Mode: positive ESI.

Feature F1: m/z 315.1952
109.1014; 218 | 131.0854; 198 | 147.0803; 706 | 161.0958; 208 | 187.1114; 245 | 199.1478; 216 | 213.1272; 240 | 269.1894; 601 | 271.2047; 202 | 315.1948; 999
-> Level 3: related to the [M+H-H2O]+ ion of 7-hydroxy-1,4a-dimethyl-9-oxo-7-propan-2-yl-2,3,4,4b,5,6,10,10a-octahydrophenanthrene-1-carboxylic acid, CC(C)C1(O)C=C2C(=O)CC3C(C)(C(=O)O)CCCC3(C)C2CC1, with -H2 (-2.0157 Da). Ion formula C20H27O3+. The link is tentative. Observed at 6.6 min.
Annotated peaks: 109.1014 C8H13+; 147.0803 C10H11O+; 161.0958 C11H13O+; 187.1114 C13H15O+; 199.1478 C15H19+; 213.1272 C15H17O+; 269.1894 C19H25O+ loss of CH2O2; 315.1948 C20H27O3+ precursor

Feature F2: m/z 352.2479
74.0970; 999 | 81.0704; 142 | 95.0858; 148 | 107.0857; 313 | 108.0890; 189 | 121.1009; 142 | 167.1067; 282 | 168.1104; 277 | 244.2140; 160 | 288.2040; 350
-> Composition C20H34NO4+; not identified further. Observed at 6.6 min.
Annotated peaks: 81.0704 C6H9+; 95.0858 C7H11+; 107.0857 C8H11+; 167.1067 C10H15O2+

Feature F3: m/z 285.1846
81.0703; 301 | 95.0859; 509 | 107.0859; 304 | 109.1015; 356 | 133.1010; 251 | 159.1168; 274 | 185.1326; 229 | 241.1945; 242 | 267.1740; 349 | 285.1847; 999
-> Composition C19H25O2+; not identified further. Observed at 6.6 min.
Annotated peaks: 81.0703 C6H9+; 95.0859 C7H11+; 107.0859 C8H11+; 109.1015 C8H13+; 185.1326 C14H17+; 241.1945 C18H25+ loss of CO2; 267.1740 C19H23O+ loss of H2O; 285.1847 C19H25O2+ precursor

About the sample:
Source given for the study: environmental samples
Instrument: Q Exactive HF
Preparation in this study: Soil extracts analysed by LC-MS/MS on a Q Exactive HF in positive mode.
Setting: forest
Material: forest soil
Method: positive mode LC-MS/MS, Q Exactive HF
Study: Tuebingen Forest Soil Meta-Metabolome
Accession: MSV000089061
